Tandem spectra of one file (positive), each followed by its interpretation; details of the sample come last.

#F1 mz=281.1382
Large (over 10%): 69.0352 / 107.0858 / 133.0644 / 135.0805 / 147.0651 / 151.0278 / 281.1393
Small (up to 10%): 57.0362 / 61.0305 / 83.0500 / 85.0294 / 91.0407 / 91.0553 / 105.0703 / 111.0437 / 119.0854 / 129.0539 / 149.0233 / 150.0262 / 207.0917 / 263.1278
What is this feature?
Composition C15H21O5+; not identified further. Elutes at 42 s.
Peaks:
- m/z 281.1393 C15H21O5+ (precursor)
- m/z 149.0233 C8H5O3+
- m/z 147.0651 C6H11O4+
- m/z 135.0805 C9H11O+
- m/z 133.0644 C9H9O+
- m/z 129.0539 C6H9O3+
- m/z 119.0854 C9H11+
- m/z 111.0437 C6H7O2+
- m/z 107.0858 C8H11+
- m/z 105.0703 C8H9+
- m/z 83.0500 C5H7O+

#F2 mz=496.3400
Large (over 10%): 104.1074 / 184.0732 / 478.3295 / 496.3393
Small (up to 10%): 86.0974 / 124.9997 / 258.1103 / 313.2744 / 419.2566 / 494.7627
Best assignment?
Fragments are those of a lysophosphatidylcholine. Mass fits LPC 16:0, C24H50NO7P, as [M+H]+. The spectrum gives chain length, not branching or attachment site. Elutes at 96 s.
Peaks:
- m/z 496.3393 C24H51NO7P+ (precursor)
- m/z 478.3295 C24H49NO6P+
- m/z 313.2744 C19H37O3+
- m/z 184.0732 C5H15NO4P+
- m/z 124.9997 C2H6O4P+
- m/z 104.1074 C5H14NO+

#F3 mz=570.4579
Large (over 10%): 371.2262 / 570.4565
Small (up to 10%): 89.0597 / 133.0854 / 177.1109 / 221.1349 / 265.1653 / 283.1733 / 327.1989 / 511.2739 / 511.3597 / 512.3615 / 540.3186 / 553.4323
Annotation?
C29H64NO9+; most likely C29H60O9 as [M+NH4]+. No structure assigned. Class: Organooxygen compounds. Elutes at 124 s.
Ranked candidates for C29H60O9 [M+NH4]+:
- CCCCCCCCCCCC(C)OCCOCCOCCOCCOCCOCCOCCOCCO, p=0.23
- CCCCCCCCCCCCCOCCOCCOCCOCCOCCOCCOCCOCCO, p=0.06
- CCCCCCC(CCCCCC)OCCOCCOCCOCCOCCOCCOCCOCCO (in silico), p=0.03
- something else, p=0.68
Peaks:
- m/z 570.4565 C29H64NO9+ (precursor)
- m/z 553.4323 C29H61O9+
- m/z 371.2262 C16H35O9+
- m/z 327.1989 C14H31O8+
- m/z 177.1109 C8H17O4+
- m/z 133.0854 C6H13O3+
- m/z 89.0597 C4H9O2+

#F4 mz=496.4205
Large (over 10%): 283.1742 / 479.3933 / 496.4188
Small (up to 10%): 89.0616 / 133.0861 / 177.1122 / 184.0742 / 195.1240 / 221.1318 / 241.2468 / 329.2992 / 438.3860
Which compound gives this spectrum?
C26H58NO7+; most likely C26H54O7 as [M+NH4]+. No structure assigned. Class: Organooxygen compounds. Elutes at 156 s.
Ranked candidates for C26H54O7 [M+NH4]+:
- 3,6,9,12,15,18-Hexaoxadotriacontan-1-ol, CCCCCCCCCCCCCCOCCOCCOCCOCCOCCOCCO, p=0.30
- CCCCCCCCCCCCC(C)OCCOCCOCCOCCOCCOCCO (in silico), p=0.07
- something else, p=0.63
Peaks:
- m/z 496.4188 C26H58NO7+ (precursor)
- m/z 479.3933 C26H55O7+
- m/z 283.1742 C12H27O7+

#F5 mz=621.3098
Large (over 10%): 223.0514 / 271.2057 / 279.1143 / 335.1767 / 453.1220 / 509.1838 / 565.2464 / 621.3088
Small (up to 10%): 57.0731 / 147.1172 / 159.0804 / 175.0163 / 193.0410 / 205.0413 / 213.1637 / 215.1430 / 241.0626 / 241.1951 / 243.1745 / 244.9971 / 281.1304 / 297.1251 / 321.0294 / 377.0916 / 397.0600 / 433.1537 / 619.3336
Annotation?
C33H51O7P2+; most likely C33H50O7P2 as [M+H]+. No structure assigned. Class: Benzene and substituted derivatives. Elutes at 286 s.
Ranked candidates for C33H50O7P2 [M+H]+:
- CC(C)(C)c1ccc(OP2OCC3(CO2)COP(=O)(Oc2ccc(C(C)(C)C)cc2C(C)(C)C)OC3)c(C(C)(C)C)c1, p=0.30
- CC(C)(C)c1ccc(OP2(=O)OCC3(CO2)COP(=O)(c2ccc(C(C)(C)C)cc2C(C)(C)C)OC3)c(C(C)(C)C)c1 (in silico), p=0.04
- something else, p=0.66
Peaks:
- m/z 621.3088 C33H51O7P2+ (precursor)
- m/z 565.2464 C29H43O7P2+
- m/z 509.1838 C25H35O7P2+
- m/z 453.1220 C21H27O7P2+
- m/z 433.1537 C19H31O7P2+
- m/z 397.0600 C17H19O7P2+
- m/z 377.0916 C15H23O7P2+
- m/z 335.1767 C19H28O3P+
- m/z 279.1143 C15H20O3P+
- m/z 271.2057 C19H27O+
- m/z 243.1745 C17H23O+
- m/z 241.1951 C18H25+
- m/z 241.0626 C11H14O4P+
- m/z 223.0514 C11H12O3P+
- m/z 215.1430 C15H19O+
- m/z 213.1637 C16H21+
- m/z 159.0804 C11H11O+

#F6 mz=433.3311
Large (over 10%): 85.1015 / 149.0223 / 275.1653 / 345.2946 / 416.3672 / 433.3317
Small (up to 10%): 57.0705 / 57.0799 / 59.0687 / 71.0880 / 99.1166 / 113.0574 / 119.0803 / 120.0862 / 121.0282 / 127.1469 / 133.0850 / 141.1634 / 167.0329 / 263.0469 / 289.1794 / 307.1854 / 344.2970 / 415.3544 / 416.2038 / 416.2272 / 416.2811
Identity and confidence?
C27H45O4+; most likely C27H44O4 as [M+H]+. No structure assigned. Class: Benzene and substituted derivatives. Elutes at 314 s.
Peaks:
- m/z 433.3317 C27H45O4+ (precursor)
- m/z 289.1794 C18H25O3+
- m/z 275.1653 C17H23O3+
- m/z 167.0329 C8H7O4+
- m/z 149.0223 C8H5O3+
- m/z 141.1634 C10H21+
- m/z 121.0282 C7H5O2+
- m/z 99.1166 C7H15+
- m/z 85.1015 C6H13+
- m/z 57.0705 C4H9+

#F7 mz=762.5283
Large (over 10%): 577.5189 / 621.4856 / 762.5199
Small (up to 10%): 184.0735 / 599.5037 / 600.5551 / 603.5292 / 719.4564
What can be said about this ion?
phosphatidylserine; PS 34:1; C40H76NO10P; [M+H]+. Sum composition; the individual chains are not resolved. Elutes at 364 s.
Peaks:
- m/z 762.5199 C40H77NO10P+ (precursor)
- m/z 621.4856 C34H70O7P+
- m/z 577.5189 C37H69O4+

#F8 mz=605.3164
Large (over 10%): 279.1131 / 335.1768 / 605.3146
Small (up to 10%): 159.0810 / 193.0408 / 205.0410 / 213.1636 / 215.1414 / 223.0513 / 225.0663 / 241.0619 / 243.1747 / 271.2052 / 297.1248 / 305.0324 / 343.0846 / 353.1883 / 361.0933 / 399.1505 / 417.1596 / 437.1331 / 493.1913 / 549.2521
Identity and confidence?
C33H50O6P2, seen as [M+H]+. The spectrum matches Bis (2,4-di-tert-butylphenyl) pentaerythritol diphosphite, CC(C)(C)c1ccc(OP2OCC3(CO2)COP(Oc2ccc(C(C)(C)C)cc2C(C)(C)C)OC3)c(C(C)(C)C)c1 (MSI level 2). Isomers are not excluded. Elutes at 432 s.
Peaks:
- m/z 605.3146 C33H51O6P2+ (precursor)
- m/z 335.1768 C19H28O3P+
- m/z 271.2052 C19H27O+
- m/z 243.1747 C17H23O+
- m/z 223.0513 C11H12O3P+
- m/z 215.1414 C15H19O+
- m/z 213.1636 C16H21+
- m/z 159.0810 C11H11O+

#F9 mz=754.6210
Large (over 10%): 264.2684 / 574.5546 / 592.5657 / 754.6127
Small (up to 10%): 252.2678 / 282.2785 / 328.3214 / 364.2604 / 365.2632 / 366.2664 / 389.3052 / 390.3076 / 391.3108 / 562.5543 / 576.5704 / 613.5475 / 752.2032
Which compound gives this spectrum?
Lipid: HexCer 18:1;O2/20:1 (C44H83NO8, [M+H]+). Elutes at 432 s.
Peaks:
- m/z 754.6127 C44H84NO8+ (precursor)
- m/z 592.5657 C38H74NO3+
- m/z 576.5704 C38H74NO2+
- m/z 574.5546 C38H72NO2+
- m/z 562.5543 C37H72NO2+
- m/z 389.3052 C25H41O3+
- m/z 328.3214 C20H42NO2+
- m/z 282.2785 C18H36NO+
- m/z 264.2684 C18H34N+
- m/z 252.2678 C17H34N+

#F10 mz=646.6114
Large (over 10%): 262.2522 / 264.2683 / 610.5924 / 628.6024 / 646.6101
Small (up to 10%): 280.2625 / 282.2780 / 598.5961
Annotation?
Composition C42H80NO3+; not identified further. Class: Sphingolipids. Elutes at 454 s.
Peaks:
- m/z 646.6101 C42H80NO3+ (precursor)
- m/z 628.6024 C42H78NO2+
- m/z 610.5924 C42H76NO+
- m/z 264.2683 C18H34N+
- m/z 262.2522 C18H32N+

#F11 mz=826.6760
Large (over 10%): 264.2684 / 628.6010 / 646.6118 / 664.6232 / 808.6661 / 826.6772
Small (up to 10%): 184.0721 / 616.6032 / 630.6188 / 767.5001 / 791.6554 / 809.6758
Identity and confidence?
C48H92NO9+; most likely C48H91NO9 as [M+H]+. No structure assigned. Elutes at 458 s.
Peaks:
- m/z 826.6772 C48H92NO9+ (precursor)
- m/z 808.6661 C48H90NO8+
- m/z 664.6232 C42H82NO4+
- m/z 646.6118 C42H80NO3+
- m/z 628.6010 C42H78NO2+
- m/z 616.6032 C41H78NO2+
- m/z 264.2684 C18H34N+

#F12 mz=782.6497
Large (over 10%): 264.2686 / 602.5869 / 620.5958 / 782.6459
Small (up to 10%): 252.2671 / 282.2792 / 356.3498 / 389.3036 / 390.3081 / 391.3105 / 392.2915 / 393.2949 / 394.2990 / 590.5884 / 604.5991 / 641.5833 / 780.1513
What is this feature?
Head-group and chain ions give hexosylceramide: HexCer 18:1;O2/22:1, C46H87NO8, [M+H]+. Double-bond positions are not determined. Elutes at 467 s.
Peaks:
- m/z 782.6459 C46H88NO8+ (precursor)
- m/z 641.5833 C43H77O3+
- m/z 620.5958 C40H78NO3+
- m/z 604.5991 C40H78NO2+
- m/z 602.5869 C40H76NO2+
- m/z 590.5884 C39H76NO2+
- m/z 389.3036 C25H41O3+
- m/z 356.3498 C22H46NO2+
- m/z 264.2686 C18H34N+
- m/z 252.2671 C17H34N+

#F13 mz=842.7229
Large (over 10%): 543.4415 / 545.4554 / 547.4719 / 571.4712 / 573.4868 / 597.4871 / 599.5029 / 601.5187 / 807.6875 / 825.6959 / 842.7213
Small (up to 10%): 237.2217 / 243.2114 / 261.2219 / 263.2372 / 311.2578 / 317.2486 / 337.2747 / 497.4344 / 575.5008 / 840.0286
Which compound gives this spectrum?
Lipid: TG 50:5 (C53H92O6, [M+NH4]+). Only the total of carbons and double bonds is known. Elutes at 584 s.
Peaks:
- m/z 842.7213 C53H96NO6+ (precursor)
- m/z 825.6959 C53H93O6+
- m/z 807.6875 C53H91O5+
- m/z 601.5187 C39H69O4+
- m/z 599.5029 C39H67O4+
- m/z 597.4871 C39H65O4+
- m/z 575.5008 C37H67O4+
- m/z 573.4868 C37H65O4+
- m/z 571.4712 C37H63O4+
- m/z 547.4719 C35H63O4+
- m/z 545.4554 C35H61O4+
- m/z 543.4415 C35H59O4+
- m/z 337.2747 C21H37O3+
- m/z 311.2578 C19H35O3+
- m/z 263.2372 C18H31O+
- m/z 261.2219 C18H29O+

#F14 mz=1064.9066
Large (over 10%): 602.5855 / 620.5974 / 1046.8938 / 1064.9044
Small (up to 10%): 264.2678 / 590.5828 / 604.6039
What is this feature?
C64H122NO10+; most likely C64H121NO10 as [M+H]+. No structure assigned. Class: Sphingolipids. Elutes at 590 s.
Ranked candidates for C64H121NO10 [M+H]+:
- CCCCCCC=CCCCCCCCCCC(=O)OC1C(OCC(NC(=O)C(O)CCCCCCCCCCCCCCCCCCCC)C(O)C=CCCCCCCCCCCCCC)OC(CO)C(O)C1O, p=0.29
- something else, p=0.71
Peaks:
- m/z 1064.9044 C64H122NO10+ (precursor)
- m/z 1046.8938 C64H120NO9+
- m/z 620.5974 C40H78NO3+
- m/z 602.5855 C40H76NO2+

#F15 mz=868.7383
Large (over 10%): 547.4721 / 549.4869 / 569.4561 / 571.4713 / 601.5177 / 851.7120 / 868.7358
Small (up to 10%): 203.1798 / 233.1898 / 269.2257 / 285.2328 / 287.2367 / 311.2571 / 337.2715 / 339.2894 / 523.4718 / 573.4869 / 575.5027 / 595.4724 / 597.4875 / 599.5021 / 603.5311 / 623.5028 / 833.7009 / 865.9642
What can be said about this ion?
Level 3: TG 52:6 | C55H94O6 | [M+NH4]+. Elutes at 596 s.
Peaks:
- m/z 868.7358 C55H98NO6+ (precursor)
- m/z 851.7120 C55H95O6+
- m/z 833.7009 C55H93O5+
- m/z 623.5028 C41H67O4+
- m/z 603.5311 C39H71O4+
- m/z 601.5177 C39H69O4+
- m/z 599.5021 C39H67O4+
- m/z 597.4875 C39H65O4+
- m/z 595.4724 C39H63O4+
- m/z 575.5027 C37H67O4+
- m/z 573.4869 C37H65O4+
- m/z 571.4713 C37H63O4+
- m/z 569.4561 C37H61O4+
- m/z 549.4869 C35H65O4+
- m/z 547.4721 C35H63O4+
- m/z 339.2894 C21H39O3+
- m/z 337.2715 C21H37O3+
- m/z 287.2367 C20H31O+
- m/z 233.1898 C16H25O+

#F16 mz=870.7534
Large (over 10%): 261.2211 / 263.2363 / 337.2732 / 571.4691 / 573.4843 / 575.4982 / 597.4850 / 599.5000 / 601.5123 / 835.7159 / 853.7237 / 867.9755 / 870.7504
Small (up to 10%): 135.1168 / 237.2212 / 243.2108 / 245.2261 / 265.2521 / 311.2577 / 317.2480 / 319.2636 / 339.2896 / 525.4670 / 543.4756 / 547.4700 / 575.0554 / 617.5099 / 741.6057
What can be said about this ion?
Lipid: TG 52:5 (C55H96O6, [M+NH4]+). Elutes at 601 s.
Peaks:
- m/z 870.7504 C55H100NO6+ (precursor)
- m/z 853.7237 C55H97O6+
- m/z 835.7159 C55H95O5+
- m/z 599.5000 C39H67O4+
- m/z 597.4850 C39H65O4+
- m/z 573.4843 C37H65O4+
- m/z 571.4691 C37H63O4+
- m/z 339.2896 C21H39O3+
- m/z 337.2732 C21H37O3+
- m/z 319.2636 C21H35O2+
- m/z 317.2480 C21H33O2+
- m/z 311.2577 C19H35O3+
- m/z 263.2363 C18H31O+
- m/z 261.2211 C18H29O+
- m/z 245.2261 C18H29+
- m/z 237.2212 C16H29O+

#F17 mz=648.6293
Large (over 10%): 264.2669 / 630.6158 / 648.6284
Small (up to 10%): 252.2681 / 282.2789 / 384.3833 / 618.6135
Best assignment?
Cer 18:1;O2/24:1, C42H81NO3, [M+H]+; ceramide by its class-specific fragments. Double-bond positions are not determined. Elutes at 603 s.
Peaks:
- m/z 648.6284 C42H82NO3+ (precursor)
- m/z 630.6158 C42H80NO2+
- m/z 384.3833 C24H50NO2+
- m/z 282.2789 C18H36NO+
- m/z 264.2669 C18H34N+
- m/z 252.2681 C17H34N+

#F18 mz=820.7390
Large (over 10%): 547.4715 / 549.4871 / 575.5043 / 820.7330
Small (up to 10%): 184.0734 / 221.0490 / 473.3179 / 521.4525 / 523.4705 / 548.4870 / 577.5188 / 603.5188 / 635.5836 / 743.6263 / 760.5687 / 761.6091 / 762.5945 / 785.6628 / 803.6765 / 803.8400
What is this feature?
[M+NH4]+ of TG 48:2, C51H94O6 (rule-based lipid annotation). Elutes at 737 s.
Peaks:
- m/z 820.7330 C51H98NO6+ (precursor)
- m/z 577.5188 C37H69O4+
- m/z 575.5043 C37H67O4+
- m/z 549.4871 C35H65O4+
- m/z 547.4715 C35H63O4+
- m/z 523.4705 C33H63O4+
- m/z 521.4525 C33H61O4+

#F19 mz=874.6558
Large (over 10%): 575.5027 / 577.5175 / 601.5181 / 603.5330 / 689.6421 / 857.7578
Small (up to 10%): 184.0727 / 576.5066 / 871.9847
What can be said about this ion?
Lipid: PS 42:1 (C48H92NO10P, [M+H]+). Elutes at 739 s.
Peaks:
- m/z 689.6421 C45H85O4+
- m/z 603.5330 C39H71O4+
- m/z 601.5181 C39H69O4+
- m/z 577.5175 C37H69O4+
- m/z 575.5027 C37H67O4+

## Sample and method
Sample origin: Mus musculus
This injection: material: sciatic nerve; treatment: high-fat diet plus streptozotocin; strain: C57BL/6; time: 24 weeks of age
Dataset: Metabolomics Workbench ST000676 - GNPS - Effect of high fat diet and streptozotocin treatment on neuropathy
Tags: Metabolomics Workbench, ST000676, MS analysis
